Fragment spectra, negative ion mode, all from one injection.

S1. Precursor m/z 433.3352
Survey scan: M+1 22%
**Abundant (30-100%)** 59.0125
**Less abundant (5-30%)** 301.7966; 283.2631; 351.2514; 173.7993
Not annotated. Retention 681 s. Collision energy 40.

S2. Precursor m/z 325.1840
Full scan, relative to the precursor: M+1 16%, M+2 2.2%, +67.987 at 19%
**Abundant (30-100%)** 325.1840 [C18H29O3S- precursor]; 183.0110 [C8H7O3S-]
**Low abundance (0-5%)** 61.9870; 301.7784; 184.0193; 197.0273 [C9H9O3S-]; 101.1209; 170.0038; 119.0493; 79.9560; 154.1316
Composition C18H29O3S-; not identified further. Class: Benzene and substituted derivatives. Retention 682 s. Collision energy 40.

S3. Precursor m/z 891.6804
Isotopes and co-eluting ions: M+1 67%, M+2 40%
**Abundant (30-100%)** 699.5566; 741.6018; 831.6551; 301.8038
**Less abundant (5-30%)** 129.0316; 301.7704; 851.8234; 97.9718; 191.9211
No confident match or formula. Retention 682 s. Collision energy 40.

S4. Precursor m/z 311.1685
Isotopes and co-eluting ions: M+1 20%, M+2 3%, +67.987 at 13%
**Abundant (30-100%)** 311.1683 [C17H27O3S- precursor]; 183.0111 [C8H7O3S-]
**Low abundance (0-5%)** 301.7793; 184.0190; 197.0275 [C9H9O3S-]; 216.0098; 225.0563; 98.0239; 267.1920; 61.9868; 52.9897; 211.8912
Ion C17H27O3S-, likely [M-H]- of C17H28O3S; structure open. Retention 682 s. Collision energy 40.
Structure candidates for C17H28O3S [M-H]-, most likely first: 4-undecan-3-ylbenzenesulfonic acid, CCCCCCCCC(CC)c1ccc(S(=O)(=O)O)cc1: 13%; 4-undecan-6-ylbenzenesulfonic acid, CCCCCC(CCCCC)c1ccc(S(=O)(=O)O)cc1: 11%; C11-LAS, CCCCCCC(CCCC)c1ccc(S(=O)(=O)O)cc1: 7%; 4-undecan-2-ylbenzenesulfonic acid, CCCCCCCCCC(C)c1ccc(S(=O)(=O)O)cc1: 7%; something else: 62%

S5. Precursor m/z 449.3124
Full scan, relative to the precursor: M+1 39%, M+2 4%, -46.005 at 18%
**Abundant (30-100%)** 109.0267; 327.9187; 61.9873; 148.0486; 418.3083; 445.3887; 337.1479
No confident match or formula. Retention 685 s. Collision energy 40.

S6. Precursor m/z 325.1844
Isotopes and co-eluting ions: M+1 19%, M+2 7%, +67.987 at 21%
**Abundant (30-100%)** 325.1843 [C18H29O3S- precursor]; 183.0113 [C8H7O3S-]
**Low abundance (0-5%)** 61.9870; 184.0190; 197.0269 [C9H9O3S-]; 167.2095; 216.0081; 239.0760; 170.0013; 115.0767
Composition C18H29O3S-; not identified further. Class: Benzene and substituted derivatives. Retention 686 s. Collision energy 40.

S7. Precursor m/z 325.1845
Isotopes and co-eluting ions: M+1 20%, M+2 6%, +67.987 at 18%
**Abundant (30-100%)** 325.1842 [C18H29O3S- precursor]; 183.0112 [C8H7O3S-]
**Less abundant (5-30%)** 61.9870
**Low abundance (0-5%)** 184.0193 [C8H8O3S-•]; 197.0275 [C9H9O3S-]; 301.7958; 170.0034; 79.9562; 216.0105; 239.7336; 127.0300; 281.2942
Composition C18H29O3S-; not identified further. Retention 691 s. Collision energy 40.

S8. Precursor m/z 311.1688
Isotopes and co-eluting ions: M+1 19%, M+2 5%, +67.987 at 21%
**Abundant (30-100%)** 311.1687 [C17H27O3S- precursor]; 183.0113 [C8H7O3S-]
**Low abundance (0-5%)** 184.0194; 197.0275 [C9H9O3S-]; 98.0236; 170.0032; 216.0090; 119.0491; 135.0598
Ion C17H27O3S-, likely [M-H]- of C17H28O3S; structure open. Retention 691 s. Collision energy 40.
Structure candidates for C17H28O3S [M-H]-, most likely first: 4-undecan-3-ylbenzenesulfonic acid, CCCCCCCCC(CC)c1ccc(S(=O)(=O)O)cc1: 13%; 4-undecan-6-ylbenzenesulfonic acid, CCCCCC(CCCCC)c1ccc(S(=O)(=O)O)cc1: 11%; C11-LAS, CCCCCCC(CCCC)c1ccc(S(=O)(=O)O)cc1: 7%; 4-undecan-2-ylbenzenesulfonic acid, CCCCCCCCCC(C)c1ccc(S(=O)(=O)O)cc1: 7%; something else: 62%

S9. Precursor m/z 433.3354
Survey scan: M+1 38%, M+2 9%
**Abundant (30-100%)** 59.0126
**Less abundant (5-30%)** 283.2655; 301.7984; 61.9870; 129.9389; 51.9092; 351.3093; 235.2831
No confident match or formula. Retention 695 s. Collision energy 40.

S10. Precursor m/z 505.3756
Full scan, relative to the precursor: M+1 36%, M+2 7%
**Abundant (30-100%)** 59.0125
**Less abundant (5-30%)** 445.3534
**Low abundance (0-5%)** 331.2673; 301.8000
Unknown. Retention 696 s. Collision energy 40.

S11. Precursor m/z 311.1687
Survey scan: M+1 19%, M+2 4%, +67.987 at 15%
**Abundant (30-100%)** 311.1688 [C17H27O3S- precursor]; 183.0115 [C8H7O3S-]
**Low abundance (0-5%)** 184.0197; 197.0277 [C9H9O3S-]; 216.0104; 301.7803; 223.9832; 103.1436; 274.8810; 225.0589; 90.1007
Ion C17H27O3S-, likely [M-H]- of C17H28O3S; structure open. Retention 696 s. Collision energy 40.
Structure candidates for C17H28O3S [M-H]-, most likely first: 4-undecan-3-ylbenzenesulfonic acid, CCCCCCCCC(CC)c1ccc(S(=O)(=O)O)cc1: 13%; 4-undecan-6-ylbenzenesulfonic acid, CCCCCC(CCCCC)c1ccc(S(=O)(=O)O)cc1: 11%; C11-LAS, CCCCCCC(CCCC)c1ccc(S(=O)(=O)O)cc1: 7%; 4-undecan-2-ylbenzenesulfonic acid, CCCCCCCCCC(C)c1ccc(S(=O)(=O)O)cc1: 7%; something else: 62%

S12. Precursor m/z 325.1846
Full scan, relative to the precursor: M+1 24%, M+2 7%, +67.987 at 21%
**Abundant (30-100%)** 325.1840 [C18H29O3S- precursor]; 183.0112 [C8H7O3S-]
**Less abundant (5-30%)** 61.9871
**Low abundance (0-5%)** 197.0269 [C9H9O3S-]; 184.0192; 301.7945; 119.0489; 223.2193; 122.9791; 60.9108; 92.9861; 86.0241
Composition C18H29O3S-; not identified further. Retention 696 s. Collision energy 40.

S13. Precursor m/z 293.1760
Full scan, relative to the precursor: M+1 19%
**Abundant (30-100%)** 221.1543 [C14H21O2-]; 236.1051 [C13H16O4-•]; 293.1768 [C17H25O4- precursor]; 220.1465 [C14H20O2-•]; 193.1592 [C13H21O-]
**Less abundant (5-30%)** 96.9589; 136.0883 [C9H12O-•]; 192.1151 [C12H16O2-•]; 249.1850 [C16H25O2-]; 177.0918 [C11H13O2-]; 205.1229 [C13H17O2-]; 71.0126
**Low abundance (0-5%)** 79.9561; 61.9866
Formula only (level 4): ion C17H25O4-; adduct uncertain. Retention 697 s. Collision energy 40.

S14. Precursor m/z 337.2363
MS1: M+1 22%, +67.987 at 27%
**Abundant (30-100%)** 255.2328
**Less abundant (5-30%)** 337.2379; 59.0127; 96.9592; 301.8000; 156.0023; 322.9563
Unknown. Retention 698 s. Collision energy 40.

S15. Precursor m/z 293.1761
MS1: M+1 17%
**Abundant (30-100%)** 221.1544 [C14H21O2-]; 236.1051 [C13H16O4-•]; 293.1770 [C17H25O4- precursor]; 220.1463 [C14H20O2-•]; 193.1593 [C13H21O-]
**Less abundant (5-30%)** 96.9590; 136.0886 [C9H12O-•]; 192.1154 [C12H16O2-•]; 249.1838; 177.0923 [C11H13O2-]; 71.0128 [C3H3O2-]; 205.1233 [C13H17O2-]; 79.9564; 236.1294
Level 4: C17H25O4-. Retention 701 s. Collision energy 40.

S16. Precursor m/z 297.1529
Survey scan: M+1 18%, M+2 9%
**Abundant (30-100%)** 297.1530 [C16H25O3S- precursor]; 183.0114 [C8H7O3S-]
**Low abundance (0-5%)** 184.0194 [C8H8O3S-•]; 212.0928; 197.0276 [C9H9O3S-]; 97.9379; 55.9467
Ion C16H25O3S-, likely [M-H]- of C16H26O3S; structure open. Retention 702 s. Collision energy 40.
Structure candidates for C16H26O3S [M-H]-, most likely first: 4-decan-3-ylbenzenesulfonic acid, CCCCCCCC(CC)c1ccc(S(=O)(=O)O)cc1: 19%; 4-decan-2-ylbenzenesulfonic acid, CCCCCCCCC(C)c1ccc(S(=O)(=O)O)cc1: 7%; 4-decylbenzenesulfonic acid, CCCCCCCCCCc1ccc(S(=O)(=O)O)cc1: 5%; 4-decan-5-ylbenzenesulfonic acid, CCCCCC(CCCC)c1ccc(S(=O)(=O)O)cc1: 4%; C10-LAS, CCCCCCC(CCC)c1ccc(S(=O)(=O)O)cc1: 4%; something else: 61%

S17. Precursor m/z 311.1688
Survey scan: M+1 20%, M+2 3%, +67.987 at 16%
**Abundant (30-100%)** 311.1687 [C17H27O3S- precursor]; 183.0115 [C8H7O3S-]
**Low abundance (0-5%)** 184.0196; 197.0263; 216.0102; 61.9871; 170.0037; 98.0238; 301.8040; 119.0494; 177.8950; 235.2993
Ion C17H27O3S-, likely [M-H]- of C17H28O3S; structure open. Retention 705 s. Collision energy 40.
Structure candidates for C17H28O3S [M-H]-, most likely first: 4-undecan-3-ylbenzenesulfonic acid, CCCCCCCCC(CC)c1ccc(S(=O)(=O)O)cc1: 13%; 4-undecan-6-ylbenzenesulfonic acid, CCCCCC(CCCCC)c1ccc(S(=O)(=O)O)cc1: 11%; C11-LAS, CCCCCCC(CCCC)c1ccc(S(=O)(=O)O)cc1: 7%; 4-undecan-2-ylbenzenesulfonic acid, CCCCCCCCCC(C)c1ccc(S(=O)(=O)O)cc1: 7%; something else: 62%

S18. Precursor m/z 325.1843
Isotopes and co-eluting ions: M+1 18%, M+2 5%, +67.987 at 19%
**Abundant (30-100%)** 325.1844 [C18H29O3S- precursor]; 183.0113 [C8H7O3S-]
**Low abundance (0-5%)** 61.9870; 184.0187; 197.0273 [C9H9O3S-]; 79.9563; 301.7941; 216.0100; 170.0029
Composition C18H29O3S-; not identified further. Retention 709 s. Collision energy 40.

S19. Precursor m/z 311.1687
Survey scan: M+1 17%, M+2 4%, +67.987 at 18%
**Abundant (30-100%)** 311.1687 [C17H27O3S- precursor]; 183.0114 [C8H7O3S-]
**Low abundance (0-5%)** 301.8031; 184.0189; 216.0088; 197.0261; 170.0039; 98.0238; 79.9564; 119.0487; 79.8723
Ion C17H27O3S-, likely [M-H]- of C17H28O3S; structure open. Retention 709 s. Collision energy 40.
Structure candidates for C17H28O3S [M-H]-, most likely first: 4-undecan-3-ylbenzenesulfonic acid, CCCCCCCCC(CC)c1ccc(S(=O)(=O)O)cc1: 13%; 4-undecan-6-ylbenzenesulfonic acid, CCCCCC(CCCCC)c1ccc(S(=O)(=O)O)cc1: 11%; C11-LAS, CCCCCCC(CCCC)c1ccc(S(=O)(=O)O)cc1: 7%; 4-undecan-2-ylbenzenesulfonic acid, CCCCCCCCCC(C)c1ccc(S(=O)(=O)O)cc1: 7%; something else: 62%

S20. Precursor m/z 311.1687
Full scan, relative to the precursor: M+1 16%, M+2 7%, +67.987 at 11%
**Abundant (30-100%)** 311.1686 [C17H27O3S- precursor]; 183.0113 [C8H7O3S-]
**Low abundance (0-5%)** 184.0190 [C8H8O3S-•]; 197.0270 [C9H9O3S-]; 301.7747; 301.8169; 216.0104; 79.9563; 170.0038
Ion C17H27O3S-, likely [M-H]- of C17H28O3S; structure open. Class: Benzene and substituted derivatives. Retention 714 s. Collision energy 40.
Structure candidates for C17H28O3S [M-H]-, most likely first: 4-undecan-3-ylbenzenesulfonic acid, CCCCCCCCC(CC)c1ccc(S(=O)(=O)O)cc1: 13%; 4-undecan-6-ylbenzenesulfonic acid, CCCCCC(CCCCC)c1ccc(S(=O)(=O)O)cc1: 11%; C11-LAS, CCCCCCC(CCCC)c1ccc(S(=O)(=O)O)cc1: 7%; 4-undecan-2-ylbenzenesulfonic acid, CCCCCCCCCC(C)c1ccc(S(=O)(=O)O)cc1: 7%; something else: 62%

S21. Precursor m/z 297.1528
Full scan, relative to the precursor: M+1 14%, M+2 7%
**Abundant (30-100%)** 297.1529 [C16H25O3S- precursor]; 183.0113 [C8H7O3S-]
**Low abundance (0-5%)** 184.0194; 216.0097; 197.0281 [C9H9O3S-]; 79.9562; 65.9973; 212.0921; 239.0716; 191.7729; 170.0034; 279.2331; 211.0421; 61.9870
Ion C16H25O3S-, likely [M-H]- of C16H26O3S; structure open. Class: Benzene and substituted derivatives. Retention 716 s. Collision energy 40.
Structure candidates for C16H26O3S [M-H]-, most likely first: 4-decan-3-ylbenzenesulfonic acid, CCCCCCCC(CC)c1ccc(S(=O)(=O)O)cc1: 18%; 4-decan-2-ylbenzenesulfonic acid, CCCCCCCCC(C)c1ccc(S(=O)(=O)O)cc1: 7%; 4-decylbenzenesulfonic acid, CCCCCCCCCCc1ccc(S(=O)(=O)O)cc1: 5%; 4-decan-5-ylbenzenesulfonic acid, CCCCCC(CCCC)c1ccc(S(=O)(=O)O)cc1: 4%; C10-LAS, CCCCCCC(CCC)c1ccc(S(=O)(=O)O)cc1: 4%; something else: 62%

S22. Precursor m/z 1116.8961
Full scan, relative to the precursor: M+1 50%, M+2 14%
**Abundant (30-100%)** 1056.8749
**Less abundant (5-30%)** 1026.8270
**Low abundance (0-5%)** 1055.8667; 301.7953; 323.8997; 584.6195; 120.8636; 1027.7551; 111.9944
No confident match or formula. Retention 718 s. Collision energy 40.

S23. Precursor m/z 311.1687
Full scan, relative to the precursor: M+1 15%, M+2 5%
**Abundant (30-100%)** 311.1686 [C17H27O3S- precursor]; 183.0112 [C8H7O3S-]
**Low abundance (0-5%)** 184.0191; 197.0269 [C9H9O3S-]; 216.0094; 170.0030; 301.8086; 198.0348
Ion C17H27O3S-, likely [M-H]- of C17H28O3S; structure open. Retention 718 s. Collision energy 40.
Structure candidates for C17H28O3S [M-H]-, most likely first: 4-undecan-3-ylbenzenesulfonic acid, CCCCCCCCC(CC)c1ccc(S(=O)(=O)O)cc1: 13%; 4-undecan-6-ylbenzenesulfonic acid, CCCCCC(CCCCC)c1ccc(S(=O)(=O)O)cc1: 11%; C11-LAS, CCCCCCC(CCCC)c1ccc(S(=O)(=O)O)cc1: 7%; 4-undecan-2-ylbenzenesulfonic acid, CCCCCCCCCC(C)c1ccc(S(=O)(=O)O)cc1: 7%; something else: 62%

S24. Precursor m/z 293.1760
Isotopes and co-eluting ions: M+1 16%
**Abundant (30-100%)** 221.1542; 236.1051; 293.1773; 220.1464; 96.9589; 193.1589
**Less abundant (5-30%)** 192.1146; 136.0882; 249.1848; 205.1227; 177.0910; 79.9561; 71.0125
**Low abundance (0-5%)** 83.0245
No confident match or formula. Retention 719 s. Collision energy 40.

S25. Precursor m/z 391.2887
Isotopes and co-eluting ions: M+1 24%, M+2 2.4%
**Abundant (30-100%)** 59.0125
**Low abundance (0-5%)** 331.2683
No confident match or formula. Retention 721 s. Collision energy 40.

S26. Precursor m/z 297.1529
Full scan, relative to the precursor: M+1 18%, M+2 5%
**Abundant (30-100%)** 297.1529 [C16H25O3S- precursor]; 183.0114 [C8H7O3S-]
**Less abundant (5-30%)** 184.0195 [C8H8O3S-•]
**Low abundance (0-5%)** 216.0103; 65.9973; 212.0923; 293.8123; 79.9566; 197.0278; 105.1140; 143.0826; 153.9595; 191.2206; 126.0882
Ion C16H25O3S-, likely [M-H]- of C16H26O3S; structure open. Class: Benzene and substituted derivatives. Retention 721 s. Collision energy 40.
Structure candidates for C16H26O3S [M-H]-, most likely first: 4-decan-3-ylbenzenesulfonic acid, CCCCCCCC(CC)c1ccc(S(=O)(=O)O)cc1: 18%; 4-decan-2-ylbenzenesulfonic acid, CCCCCCCCC(C)c1ccc(S(=O)(=O)O)cc1: 7%; 4-decylbenzenesulfonic acid, CCCCCCCCCCc1ccc(S(=O)(=O)O)cc1: 5%; 4-decan-5-ylbenzenesulfonic acid, CCCCCC(CCCC)c1ccc(S(=O)(=O)O)cc1: 4%; C10-LAS, CCCCCCC(CCC)c1ccc(S(=O)(=O)O)cc1: 4%; something else: 62%

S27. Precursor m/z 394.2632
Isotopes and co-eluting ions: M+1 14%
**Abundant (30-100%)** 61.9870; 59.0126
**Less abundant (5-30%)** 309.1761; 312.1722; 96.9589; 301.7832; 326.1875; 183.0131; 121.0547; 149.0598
Not annotated. Retention 721 s. Collision energy 40.

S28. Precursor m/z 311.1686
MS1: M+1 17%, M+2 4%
**Abundant (30-100%)** 311.1686 [C17H27O3S- precursor]; 183.0113 [C8H7O3S-]
**Low abundance (0-5%)** 184.0190; 197.0273 [C9H9O3S-]; 216.0100; 79.9562; 119.0489; 170.0038
Ion C17H27O3S-, likely [M-H]- of C17H28O3S; structure open. Class: Benzene and substituted derivatives. Retention 723 s. Collision energy 40.
Structure candidates for C17H28O3S [M-H]-, most likely first: 4-undecan-3-ylbenzenesulfonic acid, CCCCCCCCC(CC)c1ccc(S(=O)(=O)O)cc1: 13%; 4-undecan-6-ylbenzenesulfonic acid, CCCCCC(CCCCC)c1ccc(S(=O)(=O)O)cc1: 11%; C11-LAS, CCCCCCC(CCCC)c1ccc(S(=O)(=O)O)cc1: 7%; 4-undecan-2-ylbenzenesulfonic acid, CCCCCCCCCC(C)c1ccc(S(=O)(=O)O)cc1: 7%; something else: 62%

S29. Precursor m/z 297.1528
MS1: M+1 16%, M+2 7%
**Abundant (30-100%)** 297.1530 [C16H25O3S- precursor]; 183.0115 [C8H7O3S-]
**Low abundance (0-5%)** 184.0196 [C8H8O3S-•]; 216.0089; 197.0278 [C9H9O3S-]; 65.9972; 148.9088
Ion C16H25O3S-, likely [M-H]- of C16H26O3S; structure open. Retention 725 s. Collision energy 40.
Structure candidates for C16H26O3S [M-H]-, most likely first: 4-decan-3-ylbenzenesulfonic acid, CCCCCCCC(CC)c1ccc(S(=O)(=O)O)cc1: 19%; 4-decan-2-ylbenzenesulfonic acid, CCCCCCCCC(C)c1ccc(S(=O)(=O)O)cc1: 7%; 4-decylbenzenesulfonic acid, CCCCCCCCCCc1ccc(S(=O)(=O)O)cc1: 5%; 4-decan-5-ylbenzenesulfonic acid, CCCCCC(CCCC)c1ccc(S(=O)(=O)O)cc1: 4%; C10-LAS, CCCCCCC(CCC)c1ccc(S(=O)(=O)O)cc1: 4%; something else: 61%

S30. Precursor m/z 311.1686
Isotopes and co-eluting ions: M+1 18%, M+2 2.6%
**Abundant (30-100%)** 311.1686 [C17H27O3S- precursor]; 183.0113 [C8H7O3S-]
**Low abundance (0-5%)** 184.0188; 216.0085; 197.0271 [C9H9O3S-]; 79.9565; 225.0582; 98.0235
Ion C17H27O3S-, likely [M-H]- of C17H28O3S; structure open. Retention 727 s. Collision energy 40.
Structure candidates for C17H28O3S [M-H]-, most likely first: 4-undecan-3-ylbenzenesulfonic acid, CCCCCCCCC(CC)c1ccc(S(=O)(=O)O)cc1: 13%; 4-undecan-6-ylbenzenesulfonic acid, CCCCCC(CCCCC)c1ccc(S(=O)(=O)O)cc1: 11%; C11-LAS, CCCCCCC(CCCC)c1ccc(S(=O)(=O)O)cc1: 7%; 4-undecan-2-ylbenzenesulfonic acid, CCCCCCCCCC(C)c1ccc(S(=O)(=O)O)cc1: 7%; something else: 62%

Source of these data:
Source: Homo sapiens; Rickettsia parkeri
MS platform: Thermo Q Exactive HF hybrid Orbitrap
Treatment: Rickettsia parkeri infection
Strain: A549
Time: 4 days
Material: A549 cells
Study: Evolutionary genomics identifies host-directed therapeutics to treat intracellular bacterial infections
